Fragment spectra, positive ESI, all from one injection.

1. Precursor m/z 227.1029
70.0655 <100> <C4H8N+ loss of C6H7NO4>
71.0688 <5>
72.0812 <5> <C4H10N+ loss of C6H5NO4>
84.0446 <46> <C4H6NO+ loss of C6H9NO3>
84.0810 <6> <C5H10N+ loss of C5H5NO4>
116.0708 <50> <C5H10NO2+ loss of C5H5NO2>
170.0815 <7>
181.0974 <48> <C9H13N2O2+ loss of CH2O2>
182.1007 <4>
183.1131 <9>
209.0924 <74> <C10H13N2O3+ loss of H2O>
210.0960 <8>
211.1081 <6>
227.1030 <21> <C10H15N2O4+ (precursor)>
[M+H]+ of C10H14N2O4. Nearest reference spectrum PyroGlu-Pro, O=C1CCC(C(=O)N2CCCC2C(=O)O)N1; the fit is partial, so an isomer is as likely. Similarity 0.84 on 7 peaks. It comes off at 33 s.

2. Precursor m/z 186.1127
67.0546 <23> <C5H7+ loss of C4H9NO3>
69.0703 <55> <C5H9+ loss of C4H7NO3>
70.0655 <29> <C4H8N+ loss of C5H8O3>
100.0394 <99> <C4H6NO2+ loss of C5H10O>
101.0235 <30> <C4H5O3+ loss of C5H11N>
109.0650 <20> <C7H9O+ loss of C2H7NO2>
109.1013 <39> <C8H13+ loss of CH3NO3>
118.0500 <19> <C4H8NO3+ loss of C5H8>
130.0501 <15> <C5H8NO3+ loss of C4H8>
140.0708 <16> <C7H10NO2+ loss of C2H6O>
142.0864 <26> <C7H12NO2+ loss of C2H4O>
163.9408 <15>
168.1020 <21> <C9H14NO2+ loss of H2O>
186.1127 <100> <C9H16NO3+ (precursor)>
Ion formula C9H16NO3+; adduct and structure open. Estimated probability 1.00. It comes off at 39 s.

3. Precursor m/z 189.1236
69.0703 <7> <C5H9+ loss of C3H8N2O3>
71.0495 <5> <C4H7O+ loss of C4H10N2O2>
75.0556 <26> <C2H7N2O+ loss of C6H10O2>
86.0603 <5> <C4H8NO+ loss of C4H9NO2>
86.0966 <100> <C5H12N+ loss of C3H5NO3>
87.1000 <5>
100.0758 <21> <C5H10NO+ loss of C3H7NO2>
109.1014 <7>
130.0502 <6> <C5H8NO3+ loss of C3H9N>
132.1022 <50> <C6H14NO2+ loss of C2H3NO>
143.1182 <76> <C7H15N2O+ loss of CH2O2>
144.1214 <6>
172.0970 <8> <C8H14NO3+ loss of NH3>
172.1334 <6>
Likely formula C8H16N2O3 ([M+H]+, ion C8H17N2O3+). Likely class: Carboxylic acids and derivatives. Estimated probability 0.92. It comes off at 33 s.
Ranked candidates for C8H16N2O3 [M+H]+: Gly-Ile, CCC(C)C(NC(=O)CN)C(=O)O, p=0.15; Gly-Leu, CC(C)CC(NC(=O)CN)C(=O)O, p=0.12; something else, p=0.73

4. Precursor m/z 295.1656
58.0657 <5> <C3H8N+>
60.0813 <22> <C3H10N+>
84.0810 <4> <C5H10N+>
107.0493 <5> <C7H7O+ loss of C8H16N2O3>
129.1024 <3> <C6H13N2O+ loss of C9H10O3>
130.0865 <1> <C6H12NO2+ loss of C9H11NO2>
134.0602 <2> <C8H8NO+ loss of C7H15NO3>
136.0760 <3> <C8H10NO+ loss of C7H13NO3>
161.0599 <2> <C10H9O2+ loss of C5H14N2O2>
162.0916 <6> <C10H12NO+ loss of C5H11NO3>
190.0866 <5> <C11H12NO2+ loss of C4H11NO2>
208.0972 <3> <C11H14NO3+ loss of C4H9NO>
249.1600 <3> <C14H21N2O2+ loss of CH2O2>
295.1656 <100> <C15H23N2O4+ (precursor)>
Likely formula C15H23N2O4 ([M]+, ion C15H23N2O4+). Estimated probability 0.92. It comes off at 42 s.
Ranked candidates for C15H23N2O4 [M]+: CC(C(=O)NC(Cc1ccc(O)cc1)C(=O)O)[N+](C)(C)C (in silico), p=0.22; something else, p=0.78

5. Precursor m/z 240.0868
101.0598 <5>
105.0336 <11>
135.0443 <7> <C8H7O2+ loss of C3H7NO3>
139.0391 <7> <C7H7O3+ loss of C4H7NO2>
149.0599 <6>
152.0708 <100> <C8H10NO2+ loss of C3H4O3>
153.0741 <9>
163.0392 <6> <C9H7O3+ loss of C2H7NO2>
163.0756 <9>
180.0657 <9> <C9H10NO3+ loss of C2H4O2>
181.0497 <18> <C9H9O4+ loss of C2H5NO>
194.0813 <19> <C10H12NO3+ loss of CH2O2>
195.1131 <4>
198.0763 <27> <C9H12NO4+ loss of C2H2O>
Formula C11H13NO5, ion [M+H]+. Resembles N-Acetyl-3-hydroxy-L-tyrosine (CC(=O)NC(Cc1ccc(O)c(O)c1)C(=O)O) but not peak for peak; possibly an isomer. It comes off at 43 s.

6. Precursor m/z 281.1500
58.0656 <1> <C3H8N+>
60.0813 <6> <C3H10N+>
72.0811 <5> <C4H10N+>
107.0493 <1> <C7H7O+ loss of C7H14N2O3>
133.0650 <1> <C9H9O+ loss of C5H12N2O3>
134.0602 <8> <C8H8NO+ loss of C6H13NO3>
136.0759 <6> <C8H10NO+ loss of C6H11NO3>
148.0757 <1>
166.0725 <2>
176.0708 <2> <C10H10NO2+ loss of C4H11NO2>
182.0813 <1> <C9H12NO3+ loss of C5H9NO>
235.1444 <21> <C13H19N2O2+ loss of CH2O2>
236.1479 <3>
281.1499 <100> <C14H21N2O4+ (precursor)>
Best ion formula, uncertain: C14H21N2O4+. Likely class: Carboxylic acids and derivatives. Estimated probability 0.90. It comes off at 38 s.
Ranked candidates for C14H20N2O4 [M+H]+: CCC(C)C(N=Cc1c(CO)cnc(C)c1O)C(=O)O, p=0.17; Val-Tyr, CC(C)C(N)C(=O)NC(Cc1ccc(O)cc1)C(=O)O, p=0.03; something else, p=0.80

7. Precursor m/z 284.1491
84.0810 <5> <C5H10N+>
105.0700 <32> <C8H9+ loss of C6H13NO5>
134.0966 <23> <C9H12N+ loss of C5H10O5>
144.0811 <4>
146.0603 <29> <C9H8NO+ loss of C5H14O4>
159.0919 <5>
163.0756 <4>
188.0708 <100> <C11H10NO2+ loss of C3H12O3>
189.0741 <9>
205.0973 <18>
248.1283 <9> <C14H18NO3+ loss of 2 H2O>
266.1390 <98> <C14H20NO4+ loss of H2O>
267.1424 <20>
284.1501 <6> <C14H22NO5+ (precursor)>
Likely formula C14H21NO5 ([M+H]+, ion C14H22NO5+). Estimated probability 0.85. It comes off at 41 s.

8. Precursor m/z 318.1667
72.0812 <25> <C4H10N+>
86.0966 <49> <C5H12N+>
100.0758 <45> <C5H10NO+>
102.0551 <19> <C4H8NO2+>
118.0864 <19> <C5H12NO2+>
128.0708 <38> <C6H10NO2+ loss of C7H14N2O4>
129.1024 <15> <C6H13N2O+ loss of C7H11NO5>
145.0862 <18> <C7H13O3+ loss of C6H11N3O3>
153.0548 <20> <C8H9O3+ loss of C5H15N3O3>
173.0923 <100> <C7H13N2O3+ loss of C6H11NO3>
195.0654 <15> <C10H11O4+ loss of C3H13N3O2>
200.1396 <24> <C9H18N3O2+ loss of C4H6O4>
201.0873 <34> <C8H13N2O4+ loss of C5H11NO2>
201.1235 <52> <C9H17N2O3+ loss of C4H7NO3>
Likely formula C13H23N3O6 ([M+H]+, ion C13H24N3O6+). Estimated probability 0.99. It comes off at 34 s.

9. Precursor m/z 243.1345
70.0656 <24> <C4H8N+ loss of C7H11NO4>
72.0812 <14> <C4H10N+ loss of C7H9NO4>
84.0446 <52> <C4H6NO+ loss of C7H13NO3>
84.0810 <13> <C5H10N+ loss of C6H9NO4>
86.0966 <100> <C5H12N+ loss of C6H7NO4>
98.0966 <20> <C6H12N+ loss of C5H7NO4>
132.1021 <49> <C6H14NO2+ loss of C5H5NO2>
138.0917 <29> <C8H12NO+ loss of C3H7NO3>
141.0661 <11> <C6H9N2O2+ loss of C5H10O2>
147.0806 <10> <C10H11O+ loss of CH8N2O3>
165.0913 <34> <C10H13O2+ loss of CH6N2O2>
197.1286 <38> <C10H17N2O2+ loss of CH2O2>
207.1019 <21>
243.1344 <30> <C11H19N2O4+ (precursor)>
Ion formula C11H19N2O4+; adduct and structure open. Estimated probability 0.99. It comes off at 42 s.

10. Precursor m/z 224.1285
58.0657 <10> <C3H8N+ loss of C9H10O3>
79.0545 <7> <C6H7+ loss of C6H11NO3>
93.0700 <21> <C7H9+ loss of C5H9NO3>
95.0493 <15> <C6H7O+ loss of C6H11NO2>
120.0810 <100> <C8H10N+ loss of C4H8O3>
121.0650 <17> <C8H9O+ loss of C4H9NO2>
121.0843 <17>
123.0442 <69> <C7H7O2+ loss of C5H11NO>
155.0704 <27> <C8H11O3+ loss of C4H7N>
162.0552 <16> <C9H8NO2+ loss of C3H10O>
165.0548 <54> <C9H9O3+ loss of C3H9N>
178.0500 <18>
183.0654 <43>
224.1284 <50> <C12H18NO3+ (precursor)>
Ion formula C12H18NO3+; adduct and structure open. Estimated probability 0.98. It comes off at 38 s.

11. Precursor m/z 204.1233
69.0703 <39> <C5H9+ loss of C4H9NO4>
86.0966 <37> <C5H12N+ loss of C4H6O4>
100.0394 <84> <C4H6NO2+ loss of C5H12O2>
100.0758 <6> <C5H10NO+ loss of C4H8O3>
101.0235 <17> <C4H5O3+ loss of C5H13NO>
112.0759 <9> <C6H10NO+ loss of C3H8O3>
118.0500 <22> <C4H8NO3+ loss of C5H10O>
130.0501 <15> <C5H8NO3+ loss of C4H10O>
132.1021 <25> <C6H14NO2+ loss of C3H4O2>
158.0814 <10> <C7H12NO3+ loss of C2H6O>
168.1021 <18> <C9H14NO2+ loss of 2 H2O>
186.1127 <100> <C9H16NO3+ loss of H2O>
187.1161 <10>
204.1231 <6> <C9H18NO4+ (precursor)>
Ion formula C9H18NO4+; adduct and structure open. Estimated probability 1.00. It comes off at 39 s.

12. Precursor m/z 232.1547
60.0813 <12> <C3H10N+ loss of C8H12O4>
69.0703 <1>
71.0495 <1> <C4H7O+ loss of C7H15NO3>
74.0604 <2>
85.0286 <100> <C4H5O2+ loss of C7H17NO2>
86.0319 <4>
86.0966 <20>
87.1000 <2>
144.1021 <2> <C7H14NO2+ loss of C4H8O2>
173.0811 <14> <C8H13O4+ loss of C3H9N>
174.0844 <1>
232.1546 <37> <C11H22NO4+ (precursor)>
Lipid CAR 4:0 (C11H21NO4, [M+H]+), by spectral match. Branching and the place of the chain on the backbone are not determined. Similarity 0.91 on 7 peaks. It comes off at 41 s.

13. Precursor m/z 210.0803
57.0704 <40> <C4H9+ loss of C3H7NO4S>
59.0497 <4>
70.0656 <7> <C4H8N+ loss of C3H8O4S>
85.0650 <12> <C5H9O+ loss of C2H7NO3S>
87.0442 <7> <C4H7O2+ loss of C3H9NO2S>
103.0391 <6> <C4H7O3+ loss of C3H9NOS>
105.0337 <31> <C7H5O+ loss of H11NO3S>
108.0116 <3>
110.0603 <3>
121.0649 <4>
126.0221 <100> <C2H8NO3S+ loss of C5H8O>
149.0600 <66>
167.0704 <6>
193.1084 <5>
Likely formula C7H15NO4S ([M+H]+, ion C7H16NO4S+). Estimated probability 0.91. It comes off at 35 s.

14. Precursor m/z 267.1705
84.0810 <3>
86.0966 <24> <C5H12N+ loss of C9H11NO3>
87.0442 <5> <C4H7O2+ loss of C10H16N2O>
104.0344 <10> <C3H6NO3+ loss of C11H17N>
105.0336 <5> <C7H5O+ loss of C7H18N2O2>
107.0493 <6> <C7H7O+ loss of C7H16N2O2>
121.0650 <4>
123.0442 <100> <C7H7O2+ loss of C7H16N2O>
124.0476 <5>
163.0753 <5> <C10H11O2+ loss of C4H12N2O>
165.0549 <50> <C9H9O3+ loss of C5H14N2>
206.1179 <25> <C12H16NO2+ loss of C2H7NO>
250.1439 <5> <C14H20NO3+ loss of NH3>
267.1705 <28> <C14H23N2O3+ (precursor)>
Likely formula C14H22N2O3 ([M+H]+, ion C14H23N2O3+). Estimated probability 0.70. It comes off at 37 s.
Ranked candidates for C14H22N2O3 [M+H]+: N-(5-aminopentyl)-3-(3,4-dihydroxyphenyl)propanamide, NCCCCCNC(=O)CCc1ccc(O)c(O)c1, p=0.26; NCCCCCNC(Cc1ccc(O)cc1)C(=O)O (in silico), p=0.05; something else, p=0.69

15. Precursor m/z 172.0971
86.0967 <19> <C5H12N+ loss of C3H2O3>
95.0857 <17> <C7H11+ loss of CH3NO3>
100.0759 <55> <C5H10NO+ loss of C3H4O2>
100.1122 <11> <C6H14N+ loss of C2O3>
108.0809 <18> <C7H10N+ loss of CH2O2 + H2O>
109.0651 <13> <C7H9O+ loss of CH5NO2>
112.0759 <27> <C6H10NO+ loss of C2H4O2>
115.0756 <22> <C6H11O2+ loss of C2H3NO>
136.0759 <19> <C8H10NO+ loss of 2 H2O>
137.0601 <20> <C8H9O2+ loss of H2O + NH3>
154.0865 <100> <C8H12NO2+ loss of H2O>
155.0705 <9> <C8H11O3+ loss of NH3>
155.0899 <12>
172.0971 <100> <C8H14NO3+ (precursor)>
Likely formula C8H13NO3 ([M+H]+, ion C8H14NO3+). Estimated probability 0.84. It comes off at 34 s.
Ranked candidates for C8H13NO3 [M+H]+: C=CC(=O)CCCC(N)C(=O)O (in silico), p=0.07; 2-hexenoylglycine, CCCC=CC(=O)C(N)C(=O)O, p=0.03; Epogymnolactam, CCCCC1(O)NC(=O)C2OC21, p=0.03; something else, p=0.87

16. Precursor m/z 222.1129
58.0657 <21> <C3H8N+ loss of C9H8O3>
91.0544 <8> <C7H7+ loss of C5H9NO3>
93.0700 <8> <C7H9+ loss of C5H7NO3>
119.0494 <19> <C8H7O+ loss of C4H9NO2>
120.0810 <15> <C8H10N+ loss of C4H6O3>
121.0650 <13> <C8H9O+ loss of C4H7NO2>
123.0443 <29> <C7H7O2+ loss of C5H9NO>
135.0443 <8> <C8H7O2+ loss of C4H9NO>
158.0967 <19> <C11H12N+ loss of CH2O2 + H2O>
165.0549 <39> <C9H9O3+ loss of C3H7N>
176.1073 <100> <C11H14NO+ loss of CH2O2>
177.1105 <13>
178.1229 <19> <C11H16NO+ loss of CO2>
222.1129 <51> <C12H16NO3+ (precursor)>
Likely formula C12H15NO3 ([M+H]+, ion C12H16NO3+). Estimated probability 0.96. It comes off at 41 s.
Ranked candidates for C12H15NO3 [M+H]+: 2-(cyclopropylamino)-3-(4-hydroxyphenyl)propanoic acid, O=C(O)C(Cc1ccc(O)cc1)NC1CC1, p=0.32; 3-(4-hydroxyphenyl)-2-(prop-2-enylamino)propanoic acid, C=CCNC(Cc1ccc(O)cc1)C(=O)O, p=0.18; something else, p=0.50

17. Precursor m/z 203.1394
70.0655 <8> <C4H8N+ loss of C5H11NO3>
72.0811 <6> <C4H10N+ loss of C5H9NO3>
86.0966 <18> <C5H12N+ loss of C4H7NO3>
100.0758 <100> <C5H10NO+ loss of C4H9NO2>
112.0759 <17> <C6H10NO+ loss of C3H9NO2>
116.0708 <3>
132.1022 <17> <C6H14NO2+ loss of C3H5NO>
140.0708 <8> <C7H10NO2+ loss of C2H9NO>
142.0865 <6> <C7H12NO2+ loss of C2H7NO>
156.1386 <5>
157.1339 <5> <C8H17N2O+ loss of CH2O2>
158.0814 <21> <C7H12NO3+ loss of C2H7N>
158.1543 <7>
160.0971 <13> <C7H14NO3+ loss of C2H5N>
Likely formula C9H18N2O3 ([M+H]+, ion C9H19N2O3+). Estimated probability 0.93. It comes off at 34 s.
Ranked candidates for C9H18N2O3 [M+H]+: Ala-Leu, CC(C)CC(NC(=O)C(C)N)C(=O)O, p=0.11; Ala-Ile, CCC(C)C(NC(=O)C(C)N)C(=O)O, p=0.08; something else, p=0.81

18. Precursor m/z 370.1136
70.0655 <7> <C4H8N+>
81.0338 <3>
84.0810 <2>
109.0286 <2>
116.0709 <2>
159.0918 <4>
162.0552 <100> <C9H8NO2+>
163.0586 <10>
190.0501 <19> <C10H8NO3+ loss of C6H12O6>
191.0534 <2>
208.0607 <13> <C10H10NO4+ loss of C6H10O5>
224.1033 <4>
275.1032 <4>
334.0929 <4>
Likely formula C16H19NO9 ([M+H]+, ion C16H20NO9+). Estimated probability 0.96. It comes off at 41 s.

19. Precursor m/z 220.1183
72.0448 <10> <C3H6NO+ loss of C6H12O4>
85.0650 <8> <C5H9O+ loss of C4H9NO4>
90.0551 <100> <C3H8NO2+ loss of C6H10O3>
91.0585 <3>
95.0493 <4> <C6H7O+ loss of C3H11NO4>
98.0238 <9> <C4H4NO2+ loss of C5H14O3>
103.0755 <6> <C5H11O2+ (piece *C(O)C(C)(C)CO)>
116.0344 <16> <C4H6NO3+ (piece *C(=O)NCCC(=O)O)>
124.0759 <11> <C7H10NO+ loss of C2H8O4>
142.0865 <6> <C7H12NO2+ loss of C2H6O3>
184.0970 <23> <C9H14NO3+ loss of 2 H2O>
202.1075 <35> <C9H16NO4+ loss of H2O>
203.1110 <4>
220.1183 <35> <C9H18NO5+ (precursor)>
[M+H]+ of pantothenic acid (C9H17NO5); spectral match. C(=O)(O)CCNC(=O)C(O)C(C)(C)CO. It comes off at 36 s.

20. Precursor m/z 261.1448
70.0656 <20> <C4H8N+ loss of C7H13NO5>
84.0446 <71> <C4H6NO+ loss of C7H15NO4>
84.0810 <10> <C5H10N+ loss of C6H11NO5>
86.0966 <98> <C5H12N+ loss of C6H9NO5>
102.0551 <19> <C4H8NO2+ loss of C7H13NO3>
129.0661 <15> <C5H9N2O2+ loss of C6H12O3>
132.1022 <100> <C6H14NO2+ loss of C5H7NO3>
141.0659 <9> <C6H9N2O2+ loss of C5H12O3>
197.1287 <92> <C10H17N2O2+ loss of CH2O2 + H2O>
198.1323 <9>
225.1235 <7> <C11H17N2O3+ loss of 2 H2O>
243.1343 <78> <C11H19N2O4+ loss of H2O>
244.0279 <7>
244.1379 <10>
Likely formula C11H20N2O5 ([M+H]+, ion C11H21N2O5+). Estimated probability 0.96. It comes off at 41 s.
Ranked candidates for C11H20N2O5 [M+H]+: glutamylisoleucine, CCC(C)C(NC(=O)C(N)CCC(=O)O)C(=O)O, p=0.43; Glu-Leu, CC(C)CC(NC(=O)C(N)CCC(=O)O)C(=O)O, p=0.03; gamma-Glu-Ile, CCC(C)C(NC(=O)CCC(N)C(=O)O)C(=O)O, p=0.03; something else, p=0.51

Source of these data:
Sample origin: Mus musculus
MS platform: Q Exactive
Preparation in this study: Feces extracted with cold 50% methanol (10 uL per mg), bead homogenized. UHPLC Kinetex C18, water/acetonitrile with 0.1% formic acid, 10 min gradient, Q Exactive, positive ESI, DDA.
Material: feces
Method: C18 positive mode DDA Q Exactive
Project: Maternal Infant Mouse Antibiotics
